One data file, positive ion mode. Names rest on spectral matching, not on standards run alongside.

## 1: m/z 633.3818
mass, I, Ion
315.1548, 100, 
201.1232, 78, C9H17N2O3+
633.3814, 72, C28H53N6O10+ (precursor)
319.2337, 58, C14H31N4O4+
283.1286, 22, C13H19N2O5+
401.2393, 17, 
115.0389, 13, C5H7O3+
483.2448, 11, C24H37NO9+•
515.2708, 10, C23H39N4O9+ loss of C5H14N2O
433.2653, 10, C19H37N4O7+
183.1127, 10, C9H15N2O2+
316.1582, 9, 
165.1022, 8, C9H13N2O+
320.2371, 5, 
Result: C28H53N6O10+; most likely C28H52N6O10 as [M+H]+. No structure assigned. Class: Fatty Acyls. (p = 0.99). RT 2.6 min.

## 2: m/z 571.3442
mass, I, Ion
371.2288, 100, C17H31N4O5+
571.3445, 88, C26H47N6O8+ (precursor)
201.1232, 36, C9H17N2O3+
253.1181, 33, C12H17N2O4+
154.0862, 23, C8H12NO2+
171.1127, 15, C8H15N2O2+
372.2321, 14, 
183.1127, 13, C9H15N2O2+
271.1287, 13, C12H19N2O5+
267.1337, 12, C13H19N2O4+
187.1076, 9, C8H15N2O3+
385.2443, 9, C18H33N4O5+ loss of C8H14N2O3
172.0967, 8, C8H14NO3+
353.2181, 8, 
Result: Ion formula C26H47N6O8+; adduct and structure open. Class: Macrolactams. (p = 1.00). RT 2.6 min.

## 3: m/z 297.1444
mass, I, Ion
192.1017, 100, C11H14NO2+ loss of C3H7NO3
239.1388, 76, C12H19N2O3+ loss of C2H2O2
134.0963, 60, C9H12N+ loss of C5H9NO5
255.1337, 23, C12H19N2O4+ loss of C2H2O
197.1282, 22, C10H17N2O2+ loss of C4H4O3
251.1388, 19, C13H19N2O3+ loss of CH2O2
209.1282, 13, C11H17N2O2+ loss of C3H4O3
279.1337, 12, C14H19N2O4+ loss of H2O
297.1441, 10, C14H21N2O5+ (precursor)
221.1283, 6, C12H17N2O2+ loss of C2H4O3
191.1177, 5, C11H15N2O+ loss of C3H6O4
240.1425, 4, 
193.1051, 4, 
237.1231, 3, 
Result: C14H21N2O5+; most likely C14H20N2O5 as [M+H]+. No structure assigned. Class: Carboxylic acids and derivatives. (p = 0.99). RT 2.6 min.
Ranked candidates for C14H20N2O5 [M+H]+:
  CC(=O)NC(CCCCn1cccc1C(=O)CO)C(=O)O (in silico) 11%
  CC(=O)NC(CCCCn1c(C=O)ccc1CO)C(=O)O (in silico) 3%
  none of these 86%

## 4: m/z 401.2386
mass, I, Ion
201.1232, 100, C9H17N2O3+
401.2394, 27, C18H33N4O6+ (precursor)
183.1127, 11, C9H15N2O2+
165.1022, 11, C9H13N2O+
154.0862, 9, C8H12NO2+
100.0392, 7, C4H6NO2+
283.1285, 7, C13H19N2O5+ loss of C5H14N2O
102.0913, 6, 
166.0861, 6, C9H12NO2+
202.1268, 5, 
138.0913, 4, C8H12NO+
137.1073, 3, C8H13N2+
122.0964, 2, C8H12N+
168.1017, 2, C9H14NO2+
Result: Tentative: Bisucaberin (C18H32N4O6, [M+H]+), O=C1CCC(=O)N(O)CCCCCNC(=O)CCC(=O)N(O)CCCCCN1, or a close isomer. Compound class: Phenylpropanoids and polyketides > Macrolactams. RT 2.7 min.

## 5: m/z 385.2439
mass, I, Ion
385.2444, 100, C18H33N4O5+ (precursor)
267.1338, 68, C13H19N2O4+ loss of C5H14N2O
168.1018, 36, C9H14NO2+
185.1283, 29, C9H17N2O2+
201.1232, 29, C9H17N2O3+ loss of C9H16N2O2
317.0581, 23, 
183.1127, 15, C9H15N2O2+
184.0968, 12, C9H14NO3+
100.0392, 11, C4H6NO2+
345.0530, 10, 
367.2339, 9, C18H31N4O4+ loss of H2O
186.1123, 7, C9H16NO3+ loss of C9H17N3O2
285.1441, 7, C13H21N2O5+ loss of C5H12N2
167.1178, 5, C9H15N2O+
Result: Ion formula C18H33N4O5+; adduct and structure open. Possibly formed in the source. (p = 0.98). RT 2.8 min.

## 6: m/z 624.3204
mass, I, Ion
624.3210, 100, C27H47N5NaO10+ (precursor)
524.3049, 27, C23H43N5NaO7+ loss of C4H4O3
424.2045, 12, 
423.2207, 6, 
324.1893, 5, C14H27N3NaO4+
323.2053, 5, 
525.3081, 4, 
606.3105, 4, C27H45N5NaO9+ loss of H2O
224.0891, 4, C9H15NNaO4+
523.2388, 2, 
106.0627, 2, C5H9NNa+
406.1960, 2, 
223.1052, 2, C9H16N2NaO3+
425.2090, 2, 
Result: C27H47N5NaO10+; most likely C27H47N5O10 as [M+Na]+. No structure assigned. Class: Macrolactams. (p = 0.96). RT 2.8 min.
Ranked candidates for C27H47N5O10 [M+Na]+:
  O=C1CCC(=O)N(O)CCCCCNC(=O)CCC(=O)N(O)CCCCCOC(=O)CCC(=O)N(O)CCCCCN1 46%
  none of these 54%

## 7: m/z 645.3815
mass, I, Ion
227.1389, 100, C11H19N2O3+
419.2498, 20, C18H35N4O7+
201.1232, 19, C9H17N2O3+
219.1339, 16, C9H19N2O4+
185.1283, 9, C9H17N2O2+
347.1633, 8, C23H23O3+
128.1069, 6, C7H14NO+
228.1425, 6, 
301.1393, 4, 
420.2528, 3, 
343.1610, 2, 
283.1286, 2, 
401.2393, 2, 
Result: C29H53N6O10+; most likely C29H52N6O10 as [M+H]+. No structure assigned. Class: Fatty Acyls. (p = 0.97). RT 2.8 min.
Ranked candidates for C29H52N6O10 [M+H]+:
  CC(=O)NCCCCCNC(=O)CCC(=O)N(O)CCCCCNC(=O)CCC(=O)N(O)CCCCCNC(=O)CCC(=O)O (in silico) 22%
  CC(=O)N(O)CCCCCNC(=O)CCC(=O)N(O)CCCCCNC(=O)CCC(=O)N(O)CCCCCNC(=O)CCC=O 5%
  none of these 73%

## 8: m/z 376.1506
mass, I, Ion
188.0704, 100, C11H10NO2+ loss of C7H12N2O4
159.0916, 95, C10H11N2+
130.0498, 73, C5H8NO3+
225.1021, 50, C14H13N2O+ loss of C4H9NO5
205.0970, 32, C11H13N2O2+ loss of C7H9NO4
271.1075, 24, C15H15N2O3+ loss of C3H7NO3
330.1447, 16, C17H20N3O4+ loss of CH2O2
172.0603, 11, C7H10NO4+
187.0865, 10, C11H11N2O+ loss of C7H11NO5
316.1295, 10, C16H18N3O4+ loss of C2H4O2
120.0807, 7, C8H10N+
160.0948, 7, 
146.0600, 7, C9H8NO+
189.0737, 7, 
Result: C18H22N3O6+; most likely C18H21N3O6 as [M+H]+. No structure assigned. Class: Carboxylic acids and derivatives. (p = 0.97). RT 2.8 min.
Ranked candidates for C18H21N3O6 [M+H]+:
  CC(=O)NC(CCC(=O)NC(Cc1c[nH]c2ccccc12)C(=O)O)C(=O)O (in silico) 22%
  none of these 78%

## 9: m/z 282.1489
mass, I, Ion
223.1117, 100, C16H15O+ loss of C2H5NO
265.1218, 56, C18H17O2+ loss of NH3
237.1273, 48, C17H17O+ loss of CH3NO
195.0804, 40, C14H11O+ loss of C4H9NO
282.1486, 37, C18H20NO2+ (precursor)
138.0912, 18, C8H12NO+ loss of C10H8O
227.0702, 16, 
211.0755, 14, C14H11O2+ loss of C4H9N
265.1064, 12, 
228.0740, 12, 
236.1286, 12, 
120.0807, 11, C8H10N+ loss of C10H10O2
199.0748, 8, C13H11O2+ loss of C5H9N
224.1148, 7, 
Result: Ion formula C18H20NO2+; adduct and structure open. (p = 0.99). RT 2.9 min.

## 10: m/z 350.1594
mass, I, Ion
315.1225, 100, C18H19O5+ loss of H2O + NH3
297.1119, 84, C18H17O4+ loss of 2 H2O + NH3
185.0960, 45, C13H13O+ loss of C5H11NO5
255.1014, 45, C16H15O3+ loss of C2H9NO3
269.1170, 31, C17H17O3+ loss of CH7NO3
243.0651, 15, 
273.1119, 15, C16H17O4+ loss of C2H7NO2
227.1065, 12, C15H15O2+ loss of C3H9NO4
316.1258, 10, 
314.1385, 10, C18H20NO4+ loss of 2 H2O
332.1488, 10, C18H22NO5+ loss of H2O
215.0701, 8, C13H11O3+ loss of C5H13NO3
298.1153, 7, 
261.0756, 6, C14H13O5+ loss of C4H11NO
Result: Ion formula C18H24NO6+; adduct and structure open. (p = 0.98). RT 2.9 min.

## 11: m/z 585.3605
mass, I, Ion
385.2443, 100, C18H33N4O5+
585.3602, 79, C27H49N6O8+ (precursor)
267.1337, 46, C13H19N2O4+
201.1231, 36, C9H17N2O3+
168.1017, 18, C9H14NO2+
285.1442, 18, C13H21N2O5+
185.1283, 16, C9H17N2O2+
166.0861, 14, C9H12NO2+
183.1127, 14, C9H15N2O2+
386.2475, 10, 
283.1286, 8, C13H19N2O5+
467.2498, 6, C22H35N4O7+ loss of C5H14N2O
367.2337, 6, 
319.2338, 6, C14H31N4O4+
Result: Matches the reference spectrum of dehydroxynocardamine. Formula C27H48N6O8, ion [M+H]+, structure O=C1CCC(=O)NCCCCCN(O)C(=O)CCC(=O)NCCCCCN(O)C(=O)CCC(=O)NCCCCCN1. Compound class: Phenylpropanoids and polyketides > Macrolactams. RT 3.0 min.

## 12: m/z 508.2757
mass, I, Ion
254.1496, 100, C12H20N3O3+
173.0919, 61, C7H13N2O3+
325.1866, 53, C15H25N4O4+ loss of C9H13NO3
272.1602, 49, C12H22N3O4+
297.1917, 41, 
171.1126, 37, C8H15N2O2+
143.1178, 30, C7H15N2O+
166.0861, 30, C9H12NO2+
145.0970, 25, C6H13N2O2+
237.1231, 19, C12H17N2O3+
155.0813, 12, C7H11N2O2+
227.1387, 10, C11H19N2O3+
120.0806, 9, C8H10N+
197.1282, 8, C10H17N2O2+
Result: C24H38N5O7+; most likely C24H37N5O7 as [M+H]+. No structure assigned. (p = 0.99). RT 3.0 min.

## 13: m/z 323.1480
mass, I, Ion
305.1381, 100, C17H21O5+ loss of H2O
245.1171, 22, C15H17O3+ loss of C2H6O3
287.1275, 12, C17H19O4+ loss of 2 H2O
306.1414, 11, 
263.1275, 9, C15H19O4+ loss of C2H4O2
227.1065, 7, C15H15O2+ loss of C2H8O4
323.1485, 5, C17H23O6+ (precursor)
175.0752, 5, C11H11O2+ loss of C6H12O4
235.0964, 4, 
193.0858, 2, 
246.1204, 2, 
Result: Ion formula C17H23O6+; adduct and structure open. (p = 0.97). RT 3.0 min.

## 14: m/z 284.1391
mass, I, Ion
130.0650, 100, C9H8N+ indolylmethyl (quinolinium)
284.1390, 26, C16H18N3O2+ (precursor)
170.0599, 13, C11H8NO+ loss of C5H10N2O
132.0806, 8, C9H10N+ (*Cc1c[nH]c2ccccc12)
131.0683, 5, 
115.0865, 2, C5H11N2O+ loss of C11H7NO
153.0657, 2, C7H9N2O2+ (*C1NC(=O)C2CCCN2C1=O)
159.0915, 2, C10H11N2+ tryptophan immonium
267.1125, 2, 
Result: Level 2: cyclo(L-Trp-L-Pro) | C16H17N3O2 | [M+H]+ | C12CCCN1C(=O)C(Cc1c[nH]c3ccccc13)NC2=O. Compound class: Carboxylic acids and derivatives. RT 3.0 min.

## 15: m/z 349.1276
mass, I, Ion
331.1171, 100, C18H19O6+ loss of H2O
313.1066, 65, C18H17O5+ loss of 2 H2O
332.1204, 13, 
245.0805, 12, C14H13O4+ loss of C4H8O3
314.1099, 8, 
287.1274, 4, 
229.0493, 3, 
296.1277, 2, 
217.0856, 2, 
Result: C18H21O7+; most likely C18H20O7 as [M+H]+. No structure assigned. (p = 0.93). RT 3.0 min.
Ranked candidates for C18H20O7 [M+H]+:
  15-O-desmethyl-(5Z)-7-oxozeaenol, CC1CC=CC(=O)C(O)C(O)CC=Cc2cc(O)cc(O)c2C(=O)O1 14%
  none of these 86%

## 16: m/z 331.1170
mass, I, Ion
313.1068, 100, C18H17O5+ loss of H2O
331.1173, 44, C18H19O6+ (precursor)
245.0807, 35, C14H13O4+ loss of C4H6O2
314.1102, 11, 
217.0858, 7, C13H13O3+ loss of C5H6O3
201.0544, 6, C12H9O3+ loss of C6H10O3
229.0495, 6, C13H9O4+ loss of C5H10O2
295.0961, 6, C18H15O4+ loss of 2 H2O
287.1276, 5, C17H19O4+ loss of CO2
296.1279, 4, 
237.0908, 4, C16H13O2+ loss of C2H6O4
251.1063, 3, 
285.1116, 3, 
246.0839, 3, 
Result: Ion formula C18H19O6+; adduct and structure open. (p = 0.99). RT 3.0 min.

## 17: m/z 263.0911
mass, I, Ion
245.0806, 100, C14H13O4+ loss of H2O
201.0544, 33, C12H9O3+ loss of C2H6O2
173.0596, 15, C11H9O2+ loss of C3H6O3
246.0839, 9, 
217.0858, 4, C13H13O3+ loss of CH2O2
263.0910, 3, C14H15O5+ (precursor)
202.0577, 2, 
Result: C14H15O5+; most likely C14H14O5 as [M+H]+. No structure assigned. (p = 0.99). RT 3.0 min.
Ranked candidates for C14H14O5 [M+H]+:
  5-(7-hydroxy-2-oxochromen-4-yl)pentanoic acid, O=C(O)CCCCc1cc(=O)oc2cc(O)ccc12 18%
  none of these 82%

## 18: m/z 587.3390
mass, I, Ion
201.1232, 100, C9H17N2O3+
187.1076, 74, C8H15N2O3+
387.2237, 63, C17H31N4O6+
401.2393, 41, C18H33N4O6+ loss of C8H14N2O3
587.3372, 40, C26H47N6O9+ (precursor)
166.0862, 32, C9H12NO2+
301.1392, 23, 
283.1287, 22, 
227.1753, 19, 
167.0896, 14, 
183.1127, 13, C9H15N2O2+
202.1268, 11, 
386.2481, 10, 
154.0862, 9, C8H12NO2+
Result: Level 3: C26H46N6O9 | [M+H]+ | desmethylenylnocardamine or isomer | O=C1CCC(=O)N(O)CCCCCNC(=O)CCC(=O)N(O)CCCCNC(=O)CCC(=O)N(O)CCCCCN1. Belongs to Macrolactams. RT 3.1 min.

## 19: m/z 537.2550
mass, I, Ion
261.1443, 100, C11H21N2O5+
120.0807, 60, C8H10N+
408.2124, 47, C20H30N3O6+ loss of C5H7NO3
295.1286, 44, C14H19N2O5+
132.1018, 41, C6H14NO2+
166.0861, 32, C9H12NO2+
277.1179, 24, C14H17N2O4+
362.2071, 15, C19H28N3O4+ loss of C6H9NO5
243.1337, 12, C11H19N2O4+
198.1122, 9, C10H16NO3+
244.1179, 8, C11H18NO5+
262.1480, 7, 
409.2151, 6, 
259.1076, 6, C14H15N2O3+
Result: C25H37N4O9+; most likely C25H36N4O9 as [M+H]+. No structure assigned. Class: Carboxylic acids and derivatives. (p = 0.99). RT 3.1 min.

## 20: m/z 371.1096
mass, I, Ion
371.1099, 100, C18H20NaO7+ (precursor)
309.1095, 51, C17H18NaO4+ loss of CH2O3
353.0993, 44, C18H18NaO6+ loss of H2O
283.0939, 23, C15H16NaO4+ loss of C3H4O3
309.0731, 8, C16H14NaO5+ loss of C2H6O2
310.1127, 5, 
354.1027, 5, 
243.1015, 3, C15H15O3+ loss of C3H5NaO4
284.0972, 2, 
311.0888, 2, 
212.1181, 2, 
227.1754, 2, 
291.0626, 1, 
201.0907, 1, 
Result: C18H20NaO7+; most likely C18H20O7 as [M+Na]+. No structure assigned. (p = 0.97). RT 3.1 min.

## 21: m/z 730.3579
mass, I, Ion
244.1654, 100, C11H22N3O3+
730.3589, 70, C35H52N7O8S+ (precursor)
217.1335, 26, C13H17N2O+
226.1549, 25, C11H20N3O2+
488.2865, 20, 
340.1324, 20, 
129.1021, 19, C6H13N2O+
147.1127, 10, C6H15N2O2+
331.1176, 9, 
459.2061, 7, 
303.1369, 7, 
245.1693, 5, 
487.2009, 5, C24H31N4O5S+
391.2336, 5, 
Result: C35H52N7O8S+; most likely C35H51N7O8S as [M+H]+. No structure assigned. (p = 0.94). RT 3.1 min.
Ranked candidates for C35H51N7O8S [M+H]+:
  CSCCC(NC(=O)C1CCC(=O)N1)C(=O)N1CCCC1C(=O)NC(Cc1ccccc1)C(=O)N1CCCC1C(=O)NC(CCCCN)C(=O)O (in silico) 23%
  none of these 77%

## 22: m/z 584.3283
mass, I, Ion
166.0861, 100, C9H12NO2+
301.1391, 65, C13H21N2O6+
201.1231, 41, C9H17N2O3+
283.1285, 40, C13H19N2O5+
401.2391, 12, C18H33N4O6+ loss of C9H13NO3
501.2550, 7, C22H37N4O9+ loss of C5H9N
184.0966, 6, C9H14NO3+
219.1337, 6, C9H19N2O4+
183.1126, 5, C9H15N2O2+
167.0894, 5, 
302.1425, 5, 
165.1022, 4, 
483.2445, 4, 
284.1320, 3, 
Result: Ion formula C27H46N5O9+; adduct and structure open. (p = 0.97). RT 3.1 min.

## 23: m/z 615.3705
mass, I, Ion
229.1546, 100, C11H21N2O3+
256.1290, 70, C11H18N3O4+
238.1185, 46, C11H16N3O3+
369.2131, 15, 
274.1396, 12, C11H20N3O5+
341.2183, 9, 
323.2075, 8, 
359.2289, 7, C16H31N4O5+
201.1232, 7, C9H17N2O3+
230.1581, 7, 
187.1440, 5, C9H19N2O2+
257.1329, 4, 
371.1099, 4, 
351.2025, 4, 
Result: Ion formula probably C28H51N6O9+. Class: Polypeptides. (p = 0.70). RT 3.1 min.
Ranked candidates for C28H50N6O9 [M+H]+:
  CCC(C)C(NC(=O)C(CC(C)C)NC(=O)C(NC(=O)C(NC(=O)C(C)N)C(C)O)C(C)O)C(=O)N1CCCC1C(=O)O (in silico) 11%
  CC(C)CC(NC(=O)C(CO)NC(=O)C(N)CO)C(=O)NC(C(=O)NC(CC(C)C)C(=O)N1CCCC1C(=O)O)C(C)C 4%
  none of these 85%

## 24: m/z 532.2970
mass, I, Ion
229.1181, 100, C10H17N2O4+
201.1231, 92, C9H17N2O3+
191.1024, 28, C7H15N2O4+
342.2021, 16, C16H28N3O5+ loss of C7H14N2O4
286.1758, 9, C13H24N3O4+
104.0705, 7, C4H10NO2+
230.1218, 6, 
173.1284, 6, C8H17N2O2+
202.1267, 5, 
304.1864, 5, C13H26N3O5+
429.2341, 4, C19H33N4O7+ loss of C4H9NO2
297.1807, 4, C15H25N2O4+
324.1915, 3, 
411.2237, 3, 
Result: C23H42N5O9+; most likely C23H41N5O9 as [M+H]+. No structure assigned. (p = 0.99). RT 3.1 min.

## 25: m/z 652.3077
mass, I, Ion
244.1079, 100, C13H14N3O2+
101.0709, 100, C4H9N2O+
372.1664, 72, 
216.1131, 30, C12H14N3O+
182.0812, 24, C9H12NO3+
391.1977, 19, C19H27N4O5+
228.1341, 18, C10H18N3O3+
132.0807, 13, C9H10N+
133.0858, 13, 
200.1393, 13, C9H18N3O2+
245.1119, 11, 
261.1345, 10, C13H17N4O2+
187.0864, 9, C11H11N2O+
471.2351, 9, C23H31N6O5+ loss of C9H11NO3
Result: C32H42N7O8+; most likely C32H41N7O8 as [M+H]+. No structure assigned. Class: Carboxylic acids and derivatives. (p = 1.00). RT 3.1 min.
Ranked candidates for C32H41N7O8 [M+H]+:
  CC(C)C(NC(=O)C(CCC(N)=O)NC(=O)C(Cc1c[nH]c2ccccc12)NC(=O)CN)C(=O)NC(Cc1ccc(O)cc1)C(=O)O (in silico) 10%
  none of these 90%

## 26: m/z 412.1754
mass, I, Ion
329.1015, 100, C18H17O6+ loss of C5H9N
245.0807, 67, C14H13O4+ loss of C9H13NO2
285.0754, 44, C16H13O5+ loss of C7H13NO
394.1643, 34, C23H24NO5+ loss of H2O
116.0705, 24, C5H10NO2+
350.1383, 22, C21H20NO4+ loss of C2H6O2
287.0912, 17, C16H15O5+ loss of C7H11NO
330.1053, 15, 
412.1738, 13, C23H26NO6+ (precursor)
242.1171, 13, C15H16NO2+ loss of C8H10O4
369.1671, 12, 
350.1737, 11, C22H24NO3+ loss of CH2O3
243.0650, 11, C14H11O4+ loss of C9H15NO2
201.0544, 11, C12H9O3+
Result: Ion formula probably C23H26NO6+. (p = 0.80). RT 3.2 min.

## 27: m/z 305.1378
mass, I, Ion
305.1381, 100, C17H21O5+ (precursor)
235.0964, 61, C13H15O4+ loss of C4H6O
287.1277, 57, C17H19O4+ loss of H2O
245.1170, 25, C15H17O3+ loss of C2H4O2
175.0752, 18, C11H11O2+ loss of C6H10O3
227.1065, 17, C15H15O2+ loss of C2H6O3
245.0808, 14, C14H13O4+ loss of C3H8O
217.0858, 7, C13H13O3+ loss of C4H8O2
263.1276, 5, C15H19O4+ loss of C2H2O
288.1313, 5, 
286.1155, 4, 
191.1065, 4, C12H15O2+ loss of C5H6O3
236.0997, 4, 
185.0959, 3, C13H13O+ loss of C4H8O4
Result: C17H21O5+; most likely C17H20O5 as [M+H]+. No structure assigned. (p = 0.71). RT 3.2 min.

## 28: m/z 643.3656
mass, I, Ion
243.1338, 100, C11H19N2O4+
201.1232, 67, C9H17N2O3+
401.2393, 58, 
165.1022, 17, C9H13N2O+
183.1127, 13, C9H15N2O2+
283.1287, 12, 
443.2499, 11, C20H35N4O7+
144.1018, 11, C7H14NO2+
154.0862, 8, C8H12NO2+
166.0863, 8, C9H12NO2+
402.2427, 7, 
244.1375, 6, 
100.0392, 4, C4H6NO2+
643.3631, 4, C29H51N6O10+ (precursor)
Result: Ion formula probably C29H51N6O10+. This ion alone may not settle the call. (p = 0.84). RT 3.2 min.

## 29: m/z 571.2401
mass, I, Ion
166.0862, 100, C9H12NO2+
295.1288, 58, C14H19N2O5+
120.0807, 57, C8H10N+
277.1183, 24, C14H17N2O4+
442.1971, 18, C23H28N3O6+ loss of C5H7NO3
187.1076, 14, C8H15N2O3+
301.1393, 9, C13H21N2O6+
167.0895, 9, 
396.1917, 8, C22H26N3O4+ loss of C6H9NO5
283.1289, 8, C13H19N2O5+
201.1232, 8, C9H17N2O3+
186.0911, 7, C12H12NO+
287.1236, 7, C12H19N2O6+
296.1315, 5, 
Result: C28H35N4O9+; most likely C28H34N4O9 as [M+H]+. No structure assigned. Class: Carboxylic acids and derivatives. (p = 0.97). RT 3.3 min.
Ranked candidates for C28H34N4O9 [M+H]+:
  NC(CCC(=O)NC(Cc1ccccc1)C(=O)NC(CCC(=O)NC(Cc1ccccc1)C(=O)O)C(=O)O)C(=O)O (in silico) 22%
  none of these 78%

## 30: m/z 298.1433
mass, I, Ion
239.1064, 100, C16H15O2+ loss of C2H5NO
253.1221, 41, C17H17O2+ loss of CH3NO
298.1435, 23, C18H20NO3+ (precursor)
281.1169, 22, C18H17O3+ loss of NH3
211.1115, 22, C15H15O+ loss of C3H5NO2
211.0752, 16, C14H11O2+ loss of C4H9NO
240.1098, 9, 
225.1272, 6, C16H17O+ loss of C2H3NO2
183.0803, 5, C13H11O+ loss of C5H9NO2
225.0909, 4, 
254.1254, 3, 
210.0674, 3, 
239.0718, 3, 
235.1115, 3, 
Result: Ion formula C18H20NO3+; adduct and structure open. (p = 1.00). RT 3.3 min.

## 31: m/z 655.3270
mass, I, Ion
655.3270, 100, C27H48N6NaO11+ (precursor)
555.3112, 34, 
455.2110, 16, 
423.2212, 8, 
355.1950, 7, 
556.3140, 5, 
323.2052, 5, 
255.0949, 4, C9H16N2NaO5+
223.1051, 2, C9H16N2NaO3+
106.0627, 2, C5H9NNa+
456.2141, 2, 
441.2316, 1, 
437.2004, 1, 
155.0790, 1, 
Result: C27H48N6NaO11+; most likely C27H48N6O11 as [M+Na]+. No structure assigned. Class: Fatty Acyls. (p = 0.99). RT 3.4 min.

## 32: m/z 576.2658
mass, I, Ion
132.1019, 100, C6H14NO2+
261.1445, 99, C11H21N2O5+
159.0917, 84, C10H11N2+
316.1294, 58, C16H18N3O4+
215.1025, 49, C9H15N2O4+
447.2239, 46, C22H31N4O6+ loss of C5H7NO3
558.2556, 37, C27H36N5O8+ loss of H2O
130.0652, 30, C9H8N+
299.1025, 28, C16H15N2O4+
156.1019, 28, C8H14NO2+
399.1663, 28, 
170.0599, 27, C11H8NO+
430.1973, 26, C22H28N3O6+ loss of C5H10N2O3
201.1233, 25, C9H17N2O3+
Result: C27H38N5O9+; most likely C27H37N5O9 as [M+H]+. No structure assigned. (p = 0.98). RT 3.4 min.
Ranked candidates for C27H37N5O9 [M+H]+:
  CC(C)CC(NC(=O)CCC(NC(=O)C(Cc1c[nH]c2ccccc12)NC(=O)CCC(N)C(=O)O)C(=O)O)C(=O)O (in silico) 12%
  CCC(C)C(NC(=O)CCC(NC(=O)C(Cc1c[nH]c2ccccc12)NC(=O)CCC(N)C(=O)O)C(=O)O)C(=O)O (in silico) 3%
  none of these 85%

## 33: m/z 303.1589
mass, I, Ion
245.0807, 100, C14H13O4+ loss of C4H10
303.1586, 81, C18H23O4+ (precursor)
285.1482, 22, C18H21O3+ loss of H2O
261.1483, 16, C16H21O3+ loss of C2H2O
267.1377, 15, C18H19O2+ loss of 2 H2O
227.1065, 15, C15H15O2+ loss of C3H8O2
231.1014, 15, C14H15O3+ loss of C4H8O
243.1378, 15, C16H19O2+ loss of C2H4O2
213.0909, 12, C14H13O2+ loss of C4H10O2
246.0840, 11, 
217.0858, 10, C13H13O3+ loss of C5H10O
245.1164, 9, C15H17O3+ loss of C3H6O
239.1428, 8, C17H19O+ loss of CH2O2 + H2O
229.0859, 8, C14H13O3+ loss of C4H10O
Result: Ion formula C18H23O4+; adduct and structure open. (p = 1.00). RT 3.4 min.

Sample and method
Organism: Streptomyces sp.
Mass spectrometer: Q Exactive
Sample metadata: time: 14 days; method: C18 reversed phase, positive mode DDA, Q Exactive; material: culture extract; extract: methanol; medium: ISP-2 agar
Project: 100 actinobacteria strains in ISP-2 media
